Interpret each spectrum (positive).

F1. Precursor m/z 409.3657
#1 (355.3193 326) (C22H43O3+ (loss of C4H6))
#2 (337.3088 448) (C22H41O2+ (loss of C4H8O))
#3 (319.2986 809) (C22H39O+ (loss of C4H10O2))
#4 (309.3141 380) (C21H41O+)
#5 (301.2879 269)
#6 (291.3037 267) (C21H39+)
#7 (171.1484 128)
#8 (163.1474 154) (C12H19+)
#9 (154.1221 158)
#10 (153.1268 131) (C10H17O+)
#11 (151.1478 131) (C11H19+)
#12 (149.1320 231) (C11H17+)
#13 (139.1112 156) (C9H15O+)
#14 (137.1320 245) (C10H17+)
#15 (135.1164 262) (C10H15+)
#16 (125.1321 242) (C9H17+)
#17 (123.1165 376) (C9H15+)
#18 (121.1008 257) (C9H13+)
#19 (111.1166 671) (C8H15+)
#20 (109.1009 620) (C8H13+)
#21 (97.1010 999) (C7H13+)
#22 (95.0853 539) (C7H11+)
What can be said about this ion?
Composition C26H49O3+; not identified further. RT 1735 s.

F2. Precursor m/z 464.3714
#1 (425.3406 180)
#2 (362.8137 147)
#3 (327.0187 176)
#4 (214.1767 181)
#5 (202.8790 154)
#6 (182.9989 156)
#7 (171.1371 540) (C10H19O2+)
#8 (166.8630 138)
#9 (151.1715 149)
#10 (149.0231 999) (C8H5O3+)
What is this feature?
Composition C28H50NO4+; not identified further. Likely class: Benzene and substituted derivatives. RT 2302 s.
Candidates for C28H46O4 [M+NH4]+, with the chance of each: Didecyl phthalate, CCCCCCCCCCOC(=O)c1ccccc1C(=O)OCCCCCCCCCC (18%); not listed (82%)

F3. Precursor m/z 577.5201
#1 (577.5185 999) (C37H69O4+ (precursor))
#2 (265.2520 294) (C18H33O+)
#3 (247.2415 131) (C18H31+)
#4 (239.2365 199) (C16H31O+)
#5 (221.2258 46) (C16H29+)
#6 (177.1634 38) (C13H21+)
#7 (165.1634 88) (C12H21+)
#8 (163.1478 85) (C12H19+)
#9 (151.1479 99) (C11H19+)
#10 (149.1322 165) (C11H17+)
#11 (137.1321 145) (C10H17+)
#12 (135.1166 273) (C10H15+)
#13 (125.1322 50) (C9H17+)
#14 (123.1166 338) (C9H15+)
#15 (121.1010 275) (C9H13+)
#16 (113.0959 46) (C7H13O+)
#17 (111.1167 169) (C8H15+)
#18 (109.1010 665) (C8H13+)
#19 (107.0854 89) (C8H11+)
#20 (97.1011 387) (C7H13+)
#21 (95.0854 916) (C7H11+)
#22 (93.0698 81) (C7H9+)
What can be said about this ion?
Ion C37H69O4+, likely [M+H-H2O]+ of C37H70O5; structure open. Likely class: Glycerolipids. RT 2904 s.

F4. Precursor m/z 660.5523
#1 (361.2723 163) (C23H37O3+)
#2 (339.2882 999) (C21H39O3+)
#3 (287.2361 133) (C20H31O+)
#4 (269.2253 153) (C20H29+)
#5 (265.2509 64) (C18H33O+)
#6 (203.1787 222) (C15H23+)
#7 (185.1317 50) (C14H17+)
#8 (171.1156 77) (C13H15+)
#9 (161.1320 50) (C12H17+)
#10 (147.1161 52) (C11H15+)
#11 (135.1165 99) (C10H15+)
#12 (133.1006 96) (C10H13+)
#13 (131.0851 62) (C10H11+)
#14 (121.1008 116) (C9H13+)
#15 (119.0852 102) (C9H11+)
#16 (117.0692 47) (C9H9+)
#17 (109.1007 88) (C8H13+)
#18 (105.0699 47) (C8H9+)
#19 (97.1007 54) (C7H13+)
#20 (95.0853 119) (C7H11+)
#21 (93.0697 72) (C7H9+)
#22 (91.0541 49) (C7H7+)
Best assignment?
Best ion formula, uncertain: C41H74NO5+. RT 3534 s.

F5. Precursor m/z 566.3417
#1 (425.3248 999) (C25H45O5+)
#2 (341.3034 112) (C21H41O3+)
#3 (310.3094 91) (C20H40NO+)
#4 (267.2670 65) (C18H35O+)
#5 (249.2563 21)
#6 (184.0728 32)
#7 (159.0647 189) (C7H11O4+)
#8 (155.0097 37)
#9 (137.1318 37)
#10 (123.1165 91) (C9H15+)
#11 (111.1165 48) (C8H15+)
#12 (110.0597 98) (C6H8NO+)
#13 (109.1008 141) (C8H13+)
#14 (97.1009 114) (C7H13+)
#15 (95.0853 192) (C7H11+)
What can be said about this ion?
Composition C27H53NO9P+; not identified further. Likely class: Glycerophospholipids. RT 1395 s.

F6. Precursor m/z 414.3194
#1 (398.2800 79)
#2 (397.3052 135)
#3 (362.2404 67)
#4 (344.9760 152)
#5 (342.2712 114)
#6 (335.9516 61)
#7 (332.2242 63)
#8 (324.2606 116)
#9 (313.3237 129)
#10 (291.2305 119)
#11 (288.2239 301)
#12 (287.2213 143) (C16H31O4+)
#13 (271.1530 999) (C14H23O5+)
#14 (270.2133 192)
#15 (269.2097 141) (C16H29O3+)
#16 (212.1638 118) (C12H22NO2+)
#17 (209.1157 142) (C12H17O3+)
#18 (177.1133 61)
#19 (165.0903 693) (C10H13O2+)
#20 (133.0854 244)
#21 (121.0645 564) (C8H9O+)
#22 (111.0434 162) (C6H7O2+)
Which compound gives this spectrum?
Ion C23H44NO5+, likely [M+NH4]+ of C23H40O5; structure open. RT 1023 s.
Candidates for C23H40O5 [M+NH4]+, with the chance of each: CCCCCCC(C)(C)c1ccc(OCCOCCOCCOCCO)cc1 (18%); not listed (82%)

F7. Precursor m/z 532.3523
#1 (532.3534 41) (C31H51NO4P+ (precursor))
#2 (487.2956 262) (C29H44O4P+ (loss of C2H7N))
#3 (431.2332 820) (C25H36O4P+)
#4 (375.1706 999) (C21H28O4P+)
#5 (319.1083 46) (C17H20O4P+)
What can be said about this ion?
Formula C31H50NO4P ([M+H]+), rings plus double bonds: 8. No structure assigned. RT 965 s.

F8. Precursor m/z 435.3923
#1 (171.1487 625) (C9H19N2O+)
#2 (154.1221 999) (C9H16NO+)
#3 (137.0956 22)
#4 (109.1009 57) (C8H13+)
#5 (98.9840 130)
What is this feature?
Composition C27H51N2O2+; not identified further. RT 1229 s.

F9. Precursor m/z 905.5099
#1 (720.5013 70)
#2 (645.4833 157)
#3 (623.5008 70)
#4 (337.2723 65) (C21H37O3+)
#5 (283.0180 999) (C6H13NaO9P+)
#6 (265.0076 41) (C6H11NaO8P+)
#7 (207.9972 187)
#8 (203.0521 22)
#9 (120.9656 47)
#10 (119.0851 22)
Identity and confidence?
Ion C47H79NaO13P+, likely [M+Na]+ of C47H79O13P; structure open. Likely class: Glycerophospholipids. RT 2411 s.

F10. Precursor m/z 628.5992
#1 (611.5944 77)
#2 (283.2818 145)
#3 (282.2785 199) (C18H36NO+)
#4 (281.2660 77)
#5 (280.2628 108) (C18H34NO+)
#6 (265.2713 753)
#7 (264.2680 999) (C18H34N+)
#8 (263.2559 386)
#9 (262.2525 518) (C18H32N+)
#10 (253.2713 81)
#11 (252.2680 123) (C17H34N+)
#12 (251.2554 40)
#13 (250.2522 58) (C17H32N+)
#14 (135.1163 23)
#15 (121.1009 31)
#16 (109.1009 28)
#17 (95.0854 47) (C7H11+)
Which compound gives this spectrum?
[M+H-H2O]+ of Cer 42:3;O2, C42H79NO3 (rule-based lipid annotation). RT 3730 s.

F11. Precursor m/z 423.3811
#1 (423.3849 238) (C27H51O3+ (precursor))
#2 (369.3350 443) (C23H45O3+ (loss of C4H6))
#3 (351.3245 591) (C23H43O2+ (loss of C4H8O))
#4 (333.3142 988) (C23H41O+ (loss of C4H10O2))
#5 (323.3298 476) (C22H43O+)
#6 (315.3035 340)
#7 (305.3194 201) (C22H41+)
#8 (163.1475 136) (C12H19+)
#9 (153.1268 122) (C10H17O+)
#10 (151.1478 132) (C11H19+)
#11 (149.1320 216) (C11H17+)
#12 (139.1113 109) (C9H15O+)
#13 (137.1320 219) (C10H17+)
#14 (135.1164 246) (C10H15+)
#15 (125.1321 288) (C9H17+)
#16 (125.0956 118) (C8H13O+)
#17 (123.1165 377) (C9H15+)
#18 (121.1009 219) (C9H13+)
#19 (111.1166 774) (C8H15+)
#20 (109.1009 507) (C8H13+)
#21 (97.1010 999) (C7H13+)
#22 (95.0853 517) (C7H11+)
Identity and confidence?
Best ion formula, uncertain: C27H51O3+. RT 1920 s.

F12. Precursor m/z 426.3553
#1 (426.3562 999) (C25H48NO4+ (precursor))
#2 (367.2826 103) (C22H39O4+ (loss of C3H9N))
#3 (311.2203 35) (C18H31O4+)
#4 (297.2050 38) (C17H29O4+)
#5 (283.1895 37) (C16H27O4+)
#6 (269.1737 48) (C15H25O4+)
#7 (265.2515 96) (C18H33O+)
#8 (255.1581 35) (C14H23O4+)
#9 (247.2410 70) (C18H31+)
#10 (241.1422 32) (C13H21O4+)
#11 (163.1475 39) (C12H19+)
#12 (157.0488 32) (C7H9O4+)
#13 (149.1319 61) (C11H17+)
#14 (144.1013 282) (C7H14NO2+)
#15 (139.1111 37) (C9H15O+)
#16 (135.1163 95) (C10H15+)
#17 (121.1008 77) (C9H13+)
#18 (111.1165 34) (C8H15+)
#19 (109.1008 68) (C8H13+)
#20 (107.0852 33) (C8H11+)
#21 (97.1009 64) (C7H13+)
#22 (95.0853 84) (C7H11+)
Best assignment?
Composition C25H48NO4+; not identified further. Likely class: Fatty Acyls. RT 1086 s.

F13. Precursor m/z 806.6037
#1 (551.3533 389)
#2 (497.3067 776)
#3 (418.3383 522)
#4 (417.3345 394) (C27H45O3+)
#5 (391.2792 78)
#6 (390.2757 112) (C20H41NO4P+)
#7 (313.2729 60) (C19H37O3+)
#8 (293.3027 56)
#9 (292.2989 74) (C20H38N+)
#10 (185.0765 132)
#11 (184.0727 999) (C5H15NO4P+)
#12 (135.1163 45) (C10H15+)
#13 (133.1009 26)
#14 (124.9990 35)
#15 (123.1166 27)
#16 (121.1006 67) (C9H13+)
#17 (119.0850 25)
#18 (109.1007 47) (C8H13+)
#19 (107.0852 44) (C8H11+)
#20 (105.0692 31)
#21 (95.0853 94) (C7H11+)
#22 (93.0697 48) (C7H9+)
Annotation?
Formula only (level 4): ion C47H85NO7P+; adduct uncertain. RT 3558 s.

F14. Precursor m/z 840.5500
#1 (699.5222 219)
#2 (655.5467 215)
#3 (654.5393 48)
#4 (653.5345 96)
#5 (651.5075 37)
#6 (343.3080 39)
#7 (184.0728 999) (C5H15NO4P+)
#8 (159.1161 30)
#9 (145.1010 49) (C11H13+)
#10 (133.1007 57) (C10H13+)
#11 (132.0881 33)
#12 (131.0851 103) (C10H11+)
#13 (124.9985 31)
#14 (121.1009 43) (C9H13+)
#15 (119.0853 87) (C9H11+)
#16 (117.0697 62) (C9H9+)
#17 (109.1012 47) (C8H13+)
#18 (107.0853 49) (C8H11+)
#19 (105.0698 84) (C8H9+)
#20 (95.0853 80) (C7H11+)
#21 (93.0698 76) (C7H9+)
#22 (91.0541 107) (C7H7+)
What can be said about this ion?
Composition C49H79NO8P+; not identified further. Likely class: Glycerophospholipids. RT 2955 s.

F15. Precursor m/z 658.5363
#1 (385.2718 102) (C25H37O3+)
#2 (313.2730 999) (C19H37O3+)
#3 (311.2357 36) (C22H31O+)
#4 (293.2253 49) (C22H29+)
#5 (257.2465 62) (C16H33O2+)
#6 (239.2366 27) (C16H31O+)
#7 (227.1782 24) (C17H23+)
#8 (215.1801 23)
#9 (185.1323 23) (C14H17+)
#10 (171.1171 27) (C13H15+)
#11 (159.1163 26) (C12H15+)
#12 (145.1004 29) (C11H13+)
#13 (133.1011 44) (C10H13+)
#14 (131.0854 56) (C10H11+)
#15 (123.1166 31) (C9H15+)
#16 (121.1005 40) (C9H13+)
#17 (119.0855 30) (C9H11+)
#18 (109.1010 68) (C8H13+)
#19 (97.1011 25) (C7H13+)
#20 (95.0854 105) (C7H11+)
#21 (93.0695 43) (C7H9+)
#22 (91.0542 32) (C7H7+)
Annotation?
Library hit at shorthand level: DG 16:0_22:6 | C41H68O5 | [M+NH4]+. (diacylglycerol). RT 3474 s.

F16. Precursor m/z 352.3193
#1 (352.3200 100) (C22H42NO2+ (precursor))
#2 (335.2933 999) (C22H39O2+ (loss of NH3))
#3 (317.2829 219) (C22H37O+ (loss of H2O + NH3))
#4 (307.2985 63) (C21H39O+ (loss of CH3NO))
#5 (299.2723 68) (C22H35+ (loss of 2 H2O + NH3))
#6 (289.2879 43) (C21H37+ (loss of CH5NO2))
#7 (251.1997 54) (C16H27O2+)
#8 (209.1893 39)
#9 (195.1736 59) (C13H23O+)
#10 (179.1424 57) (C12H19O+)
#11 (161.1319 82) (C12H17+)
#12 (151.1476 57) (C11H19+)
#13 (149.1319 45) (C11H17+)
#14 (141.1268 84) (C9H17O+)
#15 (137.1320 118) (C10H17+)
#16 (135.1164 61) (C10H15+)
#17 (133.1009 39)
#18 (123.1165 243) (C9H15+)
#19 (121.1008 65) (C9H13+)
#20 (109.1009 282) (C8H13+)
#21 (97.1009 57) (C7H13+)
#22 (95.0853 327) (C7H11+)
Which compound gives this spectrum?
Composition C22H42NO2+; not identified further. RT 1230 s.

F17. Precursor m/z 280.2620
#1 (280.2627 999) (C18H34NO+ (precursor))
#2 (263.2363 925) (C18H31O+ (loss of NH3))
#3 (245.2257 729) (C18H29+ (loss of H2O + NH3))
#4 (179.1791 101) (C13H23+)
#5 (175.1476 95)
#6 (165.1633 121) (C12H21+)
#7 (163.1477 117) (C12H19+)
#8 (161.1320 103)
#9 (151.1478 93) (C11H19+)
#10 (149.1322 123) (C11H17+)
#11 (147.1164 103) (C11H15+)
#12 (142.1222 72) (C8H16NO+)
#13 (137.1320 92) (C10H17+)
#14 (135.1165 116) (C10H15+)
#15 (133.1009 102) (C10H13+)
#16 (128.1067 101) (C7H14NO+)
#17 (123.1165 150) (C9H15+)
#18 (121.1009 101) (C9H13+)
#19 (114.0911 110) (C6H12NO+)
#20 (109.1009 223) (C8H13+)
#21 (97.1010 109) (C7H13+)
#22 (95.0854 231) (C7H11+)
Which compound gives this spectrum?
Lipid FA 18:2 amide (C18H33NO, [M+H]+); chains and positions are not fixed. RT 2858 s.

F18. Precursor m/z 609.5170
#1 (609.5187 999) (C36H69N2O5+ (precursor))
#2 (591.5078 56) (C36H67N2O4+ (loss of H2O))
#3 (296.2932 48) (C19H38NO+)
#4 (296.2579 179) (C18H34NO2+)
#5 (294.2421 118) (C18H32NO2+)
#6 (292.2242 51)
#7 (279.2309 205) (C18H31O2+)
#8 (278.2472 36) (C18H32NO+)
#9 (277.2158 159) (C18H29O2+)
#10 (263.2380 54)
#11 (261.2202 75) (C18H29O+)
#12 (243.2068 38) (C13H27N2O2+)
#13 (186.1478 42) (C10H20NO2+)
#14 (184.0727 102) (C9H12O4+•)
#15 (170.1172 79) (C9H16NO2+)
#16 (153.0906 61) (C9H13O2+)
#17 (142.1213 55) (C8H16NO+)
#18 (135.1160 35) (C10H15+)
#19 (128.9532 92)
#20 (128.1064 39) (C7H14NO+)
#21 (121.1003 39) (C9H13+)
#22 (95.0850 72) (C7H11+)
What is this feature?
Formula only (level 4): C36H68N2O5, [M+H]+. RT 1721 s.

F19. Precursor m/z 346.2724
#1 (346.2745 999) (C22H36NO2+ (precursor))
#2 (298.3100 169)
#3 (260.1612 276)
#4 (241.9542 111)
#5 (183.9767 117)
#6 (161.8556 106)
#7 (161.1319 108) (C12H17+)
#8 (159.1167 178) (C12H15+)
#9 (147.1173 142) (C11H15+)
#10 (145.1027 134)
#11 (133.1004 323) (C10H13+)
#12 (131.0853 237) (C10H11+)
#13 (121.1007 230) (C9H13+)
#14 (119.0852 275) (C9H11+)
#15 (109.1005 175) (C8H13+)
#16 (108.0438 178) (C6H6NO+)
#17 (107.0849 223) (C8H11+)
#18 (105.0695 246) (C8H9+)
#19 (102.9753 128)
#20 (95.0852 241) (C7H11+)
#21 (93.0692 144) (C7H9+)
#22 (91.0538 191) (C7H7+)
Identity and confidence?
Composition C22H36NO2+; not identified further. RT 1227 s.

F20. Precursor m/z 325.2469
#1 (290.2101 486) (C18H28NO2+ (loss of H2O + NH3))
#2 (277.2149 172)
#3 (271.2250 424) (C16H31O3+ (loss of C2H2N2))
#4 (262.2156 999) (C17H28NO+ (loss of CH5NO2))
#5 (253.2154 253) (C16H29O2+ (loss of C2H4N2O))
#6 (235.2030 106)
#7 (225.2204 99) (C15H29O+)
#8 (217.1938 146) (C16H25+)
#9 (213.1588 409) (C11H21N2O2+)
#10 (168.1012 261) (C9H14NO2+)
#11 (135.1163 610) (C10H15+)
#12 (128.1065 803) (C7H14NO+)
#13 (125.0956 168) (C8H13O+)
#14 (123.1164 117) (C9H15+)
#15 (121.1007 182) (C9H13+)
#16 (112.1116 250) (C7H14N+)
#17 (111.1167 101) (C8H15+)
#18 (109.1010 219) (C8H13+)
#19 (107.0851 203) (C8H11+)
#20 (97.1010 316) (C7H13+)
#21 (95.0854 349) (C7H11+)
#22 (93.0698 185) (C7H9+)
Annotation?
Composition C18H33N2O3+; not identified further. RT 918 s.

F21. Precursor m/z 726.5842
#1 (643.4600 42)
#2 (541.3559 40)
#3 (502.0599 38)
#4 (469.2800 57)
#5 (447.3429 39)
#6 (430.9923 39)
#7 (341.3047 62) (C21H41O3+)
#8 (315.0768 45)
#9 (313.2738 36)
#10 (282.2777 50) (C18H36NO+)
#11 (280.2611 115)
#12 (269.9730 40)
#13 (264.2677 507) (C18H34N+)
#14 (262.2520 999) (C18H32N+)
#15 (252.2670 82) (C17H34N+)
#16 (250.2541 92)
#17 (184.0724 253)
#18 (166.1335 40)
#19 (157.1244 41)
#20 (109.1007 69) (C8H13+)
#21 (97.1225 37)
#22 (95.0852 70) (C7H11+)
What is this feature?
[M+H]+ of HexCer 36:2;O2, C42H79NO8 (rule-based lipid annotation). RT 2619 s.

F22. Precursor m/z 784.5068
#1 (686.4263 85)
#2 (668.5430 42) (C39H74NO7+)
#3 (611.5519 39)
#4 (450.8613 38)
#5 (405.8766 38)
#6 (394.2662 41)
#7 (335.2470 36)
#8 (313.2719 178) (C19H37O3+)
#9 (220.1758 65)
#10 (219.1726 104)
#11 (207.9969 44)
#12 (185.0746 78)
#13 (184.0724 999) (C5H15NO4P+)
#14 (163.8454 36)
#15 (124.9987 45) (C2H6O4P+)
#16 (121.1007 57) (C9H13+)
#17 (119.0855 58) (C9H11+)
#18 (117.0686 43) (C9H9+)
#19 (115.0571 37)
#20 (109.1001 58) (C8H13+)
#21 (102.0603 35)
#22 (95.0852 104) (C7H11+)
What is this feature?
Ion C42H75NO10P+, likely [M+H]+ of C42H74NO10P; structure open. Likely class: Glycerophospholipids. RT 2704 s.

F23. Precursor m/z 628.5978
#1 (628.6034 75) (C42H78NO2+ (precursor))
#2 (610.5892 60) (C42H76NO+ (loss of H2O))
#3 (342.3069 23)
#4 (282.2783 224) (C18H36NO+)
#5 (280.2626 214) (C18H34NO+)
#6 (264.2678 999) (C18H34N+)
#7 (262.2523 967) (C18H32N+)
#8 (252.2677 110) (C17H34N+)
#9 (250.2520 114) (C17H32N+)
#10 (135.1164 21)
#11 (121.1010 24)
#12 (109.1008 27)
#13 (95.0853 38)
Identity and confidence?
ceramide; Cer 42:3;O2; C42H79NO3; [M+H-H2O]+. Only the total of carbons and double bonds is known. RT 3527 s.

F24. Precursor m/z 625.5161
#1 (625.5172 447) (C41H69O4+ (precursor))
#2 (341.3038 458) (C21H41O3+)
#3 (339.2884 999) (C21H39O3+)
#4 (265.2519 162) (C18H33O+)
#5 (203.1788 241) (C15H23+)
#6 (149.1319 136) (C11H17+)
#7 (147.1163 159) (C11H15+)
#8 (145.1006 178) (C11H13+)
#9 (135.1164 326) (C10H15+)
#10 (133.1008 335) (C10H13+)
#11 (131.0851 268) (C10H11+)
#12 (123.1164 162) (C9H15+)
#13 (121.1008 418) (C9H13+)
#14 (119.0852 400) (C9H11+)
#15 (117.0697 217) (C9H9+)
#16 (109.1009 410) (C8H13+)
#17 (107.0853 271) (C8H11+)
#18 (105.0696 364) (C8H9+)
#19 (97.1009 260) (C7H13+)
#20 (95.0853 708) (C7H11+)
#21 (93.0697 347) (C7H9+)
#22 (91.0540 402) (C7H7+)
Annotation?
Best ion formula, uncertain: C41H69O4+. Likely class: Glycerolipids. RT 2822 s.

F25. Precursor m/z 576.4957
#1 (559.4891 43)
#2 (294.2410 202) (C18H32NO2+)
#3 (279.2314 70) (C18H31O2+)
#4 (277.2151 999) (C18H29O2+)
#5 (259.2047 126) (C18H27O+)
#6 (241.1935 52) (C18H25+)
#7 (182.1531 198) (C11H20NO+)
#8 (175.1478 53) (C13H19+)
#9 (170.1171 99) (C9H16NO2+)
#10 (165.1268 306) (C11H17O+)
#11 (161.1320 68) (C12H17+)
#12 (149.1314 81) (C11H17+)
#13 (149.0954 43) (C10H13O+)
#14 (147.1160 134) (C11H15+)
#15 (135.1161 63) (C10H15+)
#16 (128.9521 69)
#17 (121.1009 109) (C9H13+)
#18 (113.0957 95) (C7H13O+)
#19 (109.1008 60) (C8H13+)
#20 (107.0849 54) (C8H11+)
#21 (97.1012 43) (C7H13+)
#22 (95.0851 97) (C7H11+)
Identity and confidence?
Composition C36H66NO4+; not identified further. RT 1999 s.

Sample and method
Organism: Mus musculus
Acquired on: LTQ Orbitrap Velos
Material: brain cortex
Strain: C57BL/6J
Time: 6 days
Method: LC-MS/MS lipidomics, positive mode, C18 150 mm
Treatment: mock (PBS)
Extract: MPLEx chloroform/methanol, lipid phase
Dataset: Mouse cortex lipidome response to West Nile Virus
Tags: omics, lipidomics, WNV
Accession: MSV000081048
